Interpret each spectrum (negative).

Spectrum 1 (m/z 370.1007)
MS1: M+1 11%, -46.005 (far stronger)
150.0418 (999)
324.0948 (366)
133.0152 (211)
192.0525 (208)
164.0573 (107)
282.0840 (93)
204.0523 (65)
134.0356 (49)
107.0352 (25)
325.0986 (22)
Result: Composition C13H16N5O8-; not identified further. Likely class: Purine nucleosides. Estimated probability 1.00. It comes off at 5.2 min. CE 35.
Peak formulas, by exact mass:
- 134.0356 C6H4N3O-
- 150.0418 C5H4N5O-
- 164.0573 C6H6N5O-
- 192.0525 C7H6N5O2-
- 204.0523 C8H6N5O2-
- 282.0840 C10H12N5O5-
- 324.0948 C12H14N5O6-

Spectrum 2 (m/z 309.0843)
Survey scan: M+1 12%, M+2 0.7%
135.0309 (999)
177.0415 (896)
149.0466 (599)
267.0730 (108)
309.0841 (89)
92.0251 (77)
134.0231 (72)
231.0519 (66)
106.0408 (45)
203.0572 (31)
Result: C12H13N4O6-; most likely C12H14N4O6 as [M-H]-. No structure assigned. Estimated probability 1.00. It comes off at 5.2 min. CE 35.
Ranked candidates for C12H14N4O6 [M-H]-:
- 22% CC(=O)OCC1OC(n2cnc3c(=O)[nH]cnc32)C(O)C1O
- 78% none of these
Peak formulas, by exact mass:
- 92.0251 C4H2N3-
- 106.0408 C5H4N3-
- 135.0309 C5H3N4O-
- 149.0466 C6H5N4O-
- 177.0415 C7H5N4O2-
- 231.0519 C10H7N4O3-
- 267.0730 C10H11N4O5-
- 309.0841 C12H13N4O6- precursor

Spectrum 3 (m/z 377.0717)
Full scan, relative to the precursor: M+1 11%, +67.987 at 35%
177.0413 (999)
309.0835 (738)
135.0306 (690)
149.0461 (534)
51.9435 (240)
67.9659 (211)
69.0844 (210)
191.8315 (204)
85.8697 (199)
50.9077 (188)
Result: C13H14N4NaO8-; most likely C12H14N4O6 as [M-H+HCOONa]-. No structure assigned. Another ion of the same compound would help confirm this. Estimated probability 0.93. It comes off at 5.2 min. CE 35.
Peak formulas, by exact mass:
- 177.0413 C7H5N4O2-
- 309.0835 C12H13N4O6-

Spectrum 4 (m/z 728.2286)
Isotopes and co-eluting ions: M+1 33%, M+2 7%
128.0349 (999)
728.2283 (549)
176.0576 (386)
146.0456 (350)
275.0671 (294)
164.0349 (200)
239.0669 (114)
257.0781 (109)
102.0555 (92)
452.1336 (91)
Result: C30H34N9O13-; most likely C30H35N9O13 as [M-H]-. No structure assigned. Likely class: Carboxylic acids and derivatives. Estimated probability 0.98. It comes off at 5.3 min. CE 35.
Peak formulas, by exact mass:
- 102.0555 C4H8NO2-
- 128.0349 C5H6NO3-
- 146.0456 C5H8NO4-
- 164.0349 C8H6NO3-
- 176.0576 C7H6N5O-
- 239.0669 C10H11N2O5-
- 275.0671 C13H11N2O5-
- 728.2283 C30H34N9O13- precursor

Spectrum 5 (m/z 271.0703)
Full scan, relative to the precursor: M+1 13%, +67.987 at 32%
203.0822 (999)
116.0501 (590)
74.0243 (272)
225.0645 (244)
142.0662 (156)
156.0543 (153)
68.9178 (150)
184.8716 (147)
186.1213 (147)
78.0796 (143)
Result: Composition C12H12N2NaO4-; not identified further. Another ion of the same compound would help confirm this. Estimated probability 0.92. It comes off at 5.4 min. CE 35.
Peak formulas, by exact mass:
- 74.0243 C2H4NO2-
- 116.0501 C8H6N-
- 142.0662 C10H8N-
- 156.0543 C6H8N2O3-•
- 203.0822 C11H11N2O2-
- 225.0645 C11H10N2NaO2-

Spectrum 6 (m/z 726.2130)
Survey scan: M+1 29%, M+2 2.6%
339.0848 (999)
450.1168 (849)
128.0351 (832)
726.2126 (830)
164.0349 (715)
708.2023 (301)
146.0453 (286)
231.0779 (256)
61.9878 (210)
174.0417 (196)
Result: Composition C30H32N9O13-; not identified further. Likely class: Carboxylic acids and derivatives. Estimated probability 0.96. It comes off at 5.6 min. CE 35.
Peak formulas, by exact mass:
- 128.0351 C5H6NO3-
- 146.0453 C5H8NO4-
- 164.0349 C8H6NO3-
- 174.0417 C7H4N5O-
- 231.0779 C12H11N2O3-
- 339.0848 C15H11N6O4-
- 708.2023 C30H30N9O12-
- 726.2126 C30H32N9O13- precursor

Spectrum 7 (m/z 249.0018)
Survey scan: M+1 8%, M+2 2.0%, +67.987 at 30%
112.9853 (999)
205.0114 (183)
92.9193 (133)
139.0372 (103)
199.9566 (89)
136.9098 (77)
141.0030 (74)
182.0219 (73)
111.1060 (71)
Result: C9H6NaO7-; most likely C9H8O7 as [M+Na-2H]-. No structure assigned. Another ion of the same compound would help confirm this. Estimated probability 0.90. It comes off at 5.6 min. CE 35.
Peak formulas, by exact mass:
- 112.9853 C2H2NaO4-
- 205.0114 C8H6NaO5-

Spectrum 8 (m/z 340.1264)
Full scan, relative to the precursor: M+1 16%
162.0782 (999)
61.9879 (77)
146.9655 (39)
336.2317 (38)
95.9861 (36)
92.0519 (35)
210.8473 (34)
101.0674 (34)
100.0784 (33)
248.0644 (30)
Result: Composition C13H18N5O6-; not identified further. Estimated probability 1.00. It comes off at 5.9 min. CE 35.
Ranked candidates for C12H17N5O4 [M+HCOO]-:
- 14% N6,N6-Dimethyladenosine, CN(C)c1ncnc2c1ncn2C1OC(CO)C(O)C1O
- 86% none of these
Peak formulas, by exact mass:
- 162.0782 C7H8N5-

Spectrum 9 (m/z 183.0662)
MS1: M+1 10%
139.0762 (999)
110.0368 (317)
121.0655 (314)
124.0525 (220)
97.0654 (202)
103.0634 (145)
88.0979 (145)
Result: C9H11O4-; most likely C9H12O4 as [M-H]-. No structure assigned. Estimated probability 0.97. It comes off at 6.1 min. CE 35.
Peak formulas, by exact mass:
- 97.0654 C6H9O-
- 110.0368 C6H6O2-•
- 121.0655 C8H9O-
- 124.0525 C7H8O2-•
- 139.0762 C8H11O2-

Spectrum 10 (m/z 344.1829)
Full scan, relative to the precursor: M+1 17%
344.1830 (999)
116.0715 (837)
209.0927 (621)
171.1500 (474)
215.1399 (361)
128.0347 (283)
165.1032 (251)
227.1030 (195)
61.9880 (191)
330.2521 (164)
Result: Composition C15H26N3O6-; not identified further. Likely class: Carboxylic acids and derivatives. Estimated probability 1.00. It comes off at 6.1 min. CE 35.
Peak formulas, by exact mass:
- 116.0715 C5H10NO2-
- 128.0347 C5H6NO3-
- 165.1032 C9H13N2O-
- 171.1500 C9H19N2O-
- 209.0927 C10H13N2O3-
- 215.1399 C10H19N2O3-
- 227.1030 C10H15N2O4-
- 344.1830 C15H26N3O6- precursor

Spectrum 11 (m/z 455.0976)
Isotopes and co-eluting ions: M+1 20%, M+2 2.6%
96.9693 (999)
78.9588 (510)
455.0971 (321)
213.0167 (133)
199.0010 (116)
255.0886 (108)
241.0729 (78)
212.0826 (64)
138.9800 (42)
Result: Neutral formula C17H21N4O9P ([M-H]-); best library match flavin mononucleotide, SMILES Cc1cc2nc3c(=O)[nH]c(=O)nc-3n(CC(O)C(O)C(O)COP(=O)(O)O)c2cc1C. Belongs to Nucleosides, nucleotides, and analogues > Flavin nucleotides. It comes off at 6.6 min. CE 35.
Peak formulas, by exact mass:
- 78.9588 O3P- metaphosphate
- 96.9693 H2O4P- dihydrogen phosphate
- 138.9800 C2H4O5P-
- 199.0010 C4H8O7P-
- 212.0826 C12H10N3O-
- 213.0167 C5H10O7P-
- 241.0729 C12H9N4O2-
- 255.0886 C13H11N4O2-
- 455.0971 C17H20N4O9P- precursor

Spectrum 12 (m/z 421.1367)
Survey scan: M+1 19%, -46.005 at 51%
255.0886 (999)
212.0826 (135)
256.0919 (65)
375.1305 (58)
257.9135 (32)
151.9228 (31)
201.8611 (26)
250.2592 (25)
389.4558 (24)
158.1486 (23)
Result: Composition C18H21N4O8-; not identified further. Estimated probability 1.00. It comes off at 7.2 min. CE 35.
Peak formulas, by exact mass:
- 212.0826 C12H10N3O-
- 255.0886 C13H11N4O2-
- 375.1305 C17H19N4O6-

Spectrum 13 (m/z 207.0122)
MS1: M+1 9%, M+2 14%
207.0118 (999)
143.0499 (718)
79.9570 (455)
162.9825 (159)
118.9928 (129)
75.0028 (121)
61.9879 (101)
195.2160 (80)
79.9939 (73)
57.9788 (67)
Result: Composition C10H7O3S-; not identified further. Likely class: Naphthalenes. Estimated probability 0.99. It comes off at 7.2 min. CE 35.
Peak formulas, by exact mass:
- 143.0499 C10H7O-
- 207.0118 C10H7O3S- precursor

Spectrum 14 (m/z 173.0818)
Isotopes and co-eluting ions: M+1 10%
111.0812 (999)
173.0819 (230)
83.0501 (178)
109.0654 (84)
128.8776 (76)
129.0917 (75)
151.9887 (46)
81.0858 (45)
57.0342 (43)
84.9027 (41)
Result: C8H14O4, seen as [M-H]-. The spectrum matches Suberic acid, C(=O)(O)CCCCCCC(=O)O (MSI level 2). In shorthand, FA 8:1;O2. It comes off at 7.8 min. CE 35.
Peak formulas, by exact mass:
- 57.0342 C3H5O-
- 83.0501 C5H7O-
- 109.0654 C7H9O-
- 111.0812 C7H11O-
- 129.0917 C7H13O2-
- 173.0819 C8H13O4- precursor

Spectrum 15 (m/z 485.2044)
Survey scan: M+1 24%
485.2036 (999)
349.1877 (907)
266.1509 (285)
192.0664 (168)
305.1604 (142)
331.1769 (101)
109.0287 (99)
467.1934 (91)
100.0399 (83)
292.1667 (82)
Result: C24H29N4O7-; most likely C24H30N4O7 as [M-H]-. No structure assigned. Estimated probability 0.97. It comes off at 8.1 min. CE 35.
Ranked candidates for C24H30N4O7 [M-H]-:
- 22% CC1OC(c2cccc(O)c2O)=NC1C(=O)NCCCNCCCNC(=O)c1cccc(O)c1O (in silico)
- 5% CC1OC(c2ccc(O)c(O)c2)=NC1C(=O)NCCCNCCCNC(=O)c1cccc(O)c1O
- 73% none of these
Peak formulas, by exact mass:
- 100.0399 C4H6NO2-
- 109.0287 C6H5O2-
- 192.0664 C10H10NO3-
- 266.1509 C13H20N3O3-
- 292.1667 C15H22N3O3-
- 331.1769 C17H23N4O3-
- 349.1877 C17H25N4O4-
- 467.1934 C24H27N4O6-
- 485.2036 C24H29N4O7- precursor

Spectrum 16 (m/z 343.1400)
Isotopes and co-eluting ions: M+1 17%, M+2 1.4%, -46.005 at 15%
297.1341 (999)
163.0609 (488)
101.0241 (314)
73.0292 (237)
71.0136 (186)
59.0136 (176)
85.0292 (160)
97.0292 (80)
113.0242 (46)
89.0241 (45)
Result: Composition C16H23O8-; not identified further. Estimated probability 1.00. It comes off at 8.1 min. CE 35.
Peak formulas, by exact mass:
- 59.0136 C2H3O2-
- 71.0136 C3H3O2-
- 73.0292 C3H5O2-
- 85.0292 C4H5O2-
- 89.0241 C3H5O3-
- 97.0292 C5H5O2-
- 101.0241 C4H5O3-
- 113.0242 C5H5O3-
- 163.0609 C6H11O5-
- 297.1341 C15H21O6-

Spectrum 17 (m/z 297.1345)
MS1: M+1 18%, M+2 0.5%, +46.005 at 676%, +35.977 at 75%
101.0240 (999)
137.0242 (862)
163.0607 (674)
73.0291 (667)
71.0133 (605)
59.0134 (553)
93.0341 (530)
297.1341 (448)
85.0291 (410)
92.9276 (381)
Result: Composition C15H21O6-; not identified further. Estimated probability 1.00. It comes off at 8.1 min. CE 35.
Peak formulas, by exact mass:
- 59.0134 C2H3O2-
- 71.0133 C3H3O2-
- 73.0291 C3H5O2-
- 85.0291 C4H5O2-
- 93.0341 C6H5O-
- 101.0240 C4H5O3-
- 137.0242 C7H5O3-
- 163.0607 C6H11O5-
- 297.1341 C15H21O6- precursor

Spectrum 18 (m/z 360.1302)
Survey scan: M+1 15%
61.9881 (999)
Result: Composition C15H22NO9-; not identified further. Estimated probability 0.94. It comes off at 8.2 min. CE 35.

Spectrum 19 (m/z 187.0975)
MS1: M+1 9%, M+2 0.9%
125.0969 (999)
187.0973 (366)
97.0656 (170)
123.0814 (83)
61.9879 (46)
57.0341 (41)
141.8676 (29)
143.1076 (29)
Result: C9H15O4-; most likely C9H16O4 as [M-H]-. No structure assigned. Estimated probability 0.88. It comes off at 8.4 min. CE 35.
Ranked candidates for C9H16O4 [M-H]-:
- 29% Azelaic acid, O=C(O)CCCCCCCC(=O)O
- 71% none of these
Peak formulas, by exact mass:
- 57.0341 C3H5O-
- 97.0656 C6H9O-
- 123.0814 C8H11O-
- 125.0969 C8H13O-
- 187.0973 C9H15O4- precursor

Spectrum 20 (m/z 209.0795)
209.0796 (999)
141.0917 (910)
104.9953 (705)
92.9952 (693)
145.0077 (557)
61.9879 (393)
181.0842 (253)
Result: Composition C9H14NaO4-; not identified further. Another ion of the same compound would help confirm this. Estimated probability 0.90. It comes off at 8.4 min. CE 35.
Peak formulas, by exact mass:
- 92.9952 C3H2NaO2-
- 104.9953 C4H2NaO2-
- 141.0917 C8H13O2-
- 181.0842 C8H14NaO3-
- 209.0796 C9H14NaO4- precursor

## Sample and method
Source: Vibrio cholerae
MS platform: Thermo Fusion Orbitrap
Method: rp neg
Material: bacterial cells
Strain: N16961 background
Sample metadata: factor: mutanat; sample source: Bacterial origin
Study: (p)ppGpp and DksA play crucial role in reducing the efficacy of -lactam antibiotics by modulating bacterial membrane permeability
